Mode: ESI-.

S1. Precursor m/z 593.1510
mass:57.0345, I:9, id:C3H5O-; mass:59.0138, I:8, id:C2H3O2-; mass:75.0086, I:8, id:C2H3O3-; mass:81.0345, I:8, id:C5H5O-; mass:85.0296, I:9, id:C4H5O2-; mass:93.0346, I:30, id:C6H5O-; mass:125.0245, I:20, id:C6H5O3-; mass:137.0244, I:9, id:C7H5O3-; mass:149.0244, I:10, id:C8H5O3-; mass:150.0323, I:10; mass:165.0192, I:9, id:C8H5O4-; mass:165.0403, I:11, id:C5H9O6-; mass:165.0555, I:9, id:C9H9O3-; mass:167.0348, I:32, id:C8H7O4-; mass:173.0455, I:68, id:C7H9O5-; mass:195.0659, I:11, id:C10H11O4-; mass:223.0610, I:17, id:C11H11O5-; mass:284.0330, I:8; mass:299.0554, I:9; mass:301.0717, I:27, id:C16H13O6-; mass:329.0664, I:100, id:C17H13O7-; mass:359.0770, I:30, id:C18H15O8-
Interpretation: C27H29O15-; most likely C27H30O15 as [M-H]-. No structure assigned. Energy setting: 27.5.

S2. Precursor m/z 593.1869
mass:59.0137, I:10, id:C2H3O2-; mass:71.0138, I:7, id:C3H3O2-; mass:85.0294, I:12, id:C4H5O2-; mass:93.0345, I:34, id:C6H5O-; mass:111.0453, I:8, id:C6H7O2-; mass:149.0243, I:19, id:C8H5O3-; mass:150.0322, I:26, id:C8H6O3-•; mass:155.0349, I:8, id:C7H7O4-; mass:164.0476, I:9; mass:165.0551, I:30, id:C9H9O3-; mass:173.0453, I:100, id:C7H9O5-; mass:180.0430, I:7; mass:193.0140, I:7, id:C9H5O5-; mass:193.0502, I:9, id:C10H9O4-; mass:195.0661, I:26, id:C10H11O4-; mass:208.0371, I:14, id:C10H8O5-•; mass:223.0608, I:47, id:C11H11O5-; mass:284.0321, I:16, id:C15H8O6-•; mass:299.0554, I:19; mass:357.1342, I:14, id:C20H21O6-; mass:419.1343, I:16, id:C21H23O9-; mass:593.1907, I:15, id:C28H33O14- precursor
Interpretation: C28H33O14-; most likely C28H34O14 as [M-H]-. No structure assigned. Energy setting: 27.5.

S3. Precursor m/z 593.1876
mass:59.0138, I:2; mass:67.0189, I:5, id:C4H3O-; mass:71.0138, I:4; mass:93.0345, I:27, id:C6H5O-; mass:111.0453, I:4; mass:137.0244, I:4; mass:149.0244, I:4; mass:150.0323, I:6; mass:155.0349, I:5, id:C7H7O4-; mass:164.0475, I:2; mass:165.0555, I:6, id:C9H9O3-; mass:173.0454, I:100, id:C7H9O5-; mass:174.0486, I:2; mass:195.0660, I:4; mass:208.0377, I:3; mass:223.0611, I:9, id:C11H11O5-; mass:227.0348, I:4, id:C13H7O4-; mass:255.0297, I:7; mass:284.0325, I:30, id:C15H8O6-•; mass:285.0384, I:3; mass:299.0559, I:24, id:C16H11O6-
Interpretation: C28H33O14-; most likely C28H34O14 as [M-H]-. No structure assigned. Energy setting: 27.5.

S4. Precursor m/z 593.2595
mass:59.0137, I:10, id:C2H3O2-; mass:71.0138, I:5, id:C3H3O2-; mass:85.0294, I:4, id:C4H5O2-; mass:89.0244, I:3, id:C3H5O3-; mass:101.0245, I:3, id:C4H5O3-; mass:119.0139, I:4; mass:121.0294, I:3, id:C7H5O2-; mass:135.0448, I:2; mass:147.0088, I:5; mass:149.0243, I:9, id:C8H5O3-; mass:163.0400, I:3, id:C9H7O3-; mass:164.0480, I:8, id:C9H8O3-•; mass:175.0035, I:26; mass:190.0271, I:69, id:C10H6O4-•; mass:191.0321, I:3; mass:205.0505, I:67, id:C11H9O4-; mass:206.0543, I:3; mass:223.0611, I:6, id:C11H11O5-; mass:284.0330, I:4; mass:285.0397, I:5; mass:299.0556, I:5, id:C16H11O6-; mass:593.2586, I:100, id:C30H41O12- precursor
Interpretation: C30H41O12-; most likely C30H42O12 as [M-H]-. No structure assigned. Energy setting: 27.5.

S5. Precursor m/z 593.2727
mass:78.9590, I:58, id:O3P-; mass:96.9696, I:11, id:H2O4P-; mass:152.9957, I:84, id:C3H6O5P-; mass:171.0061, I:3; mass:223.0011, I:9, id:C6H8O7P-; mass:241.0117, I:21, id:C6H10O8P-; mass:277.2169, I:45, id:C18H29O2-; mass:278.2200, I:4; mass:315.0483, I:15, id:C9H16O10P-; mass:593.2724, I:100, id:C27H46O12P- precursor
Interpretation: Lipid: LPI 18:3 (C27H47O12P, [M-H]-). The chain is known only by its carbons and double bonds. Energy setting: 27.5.
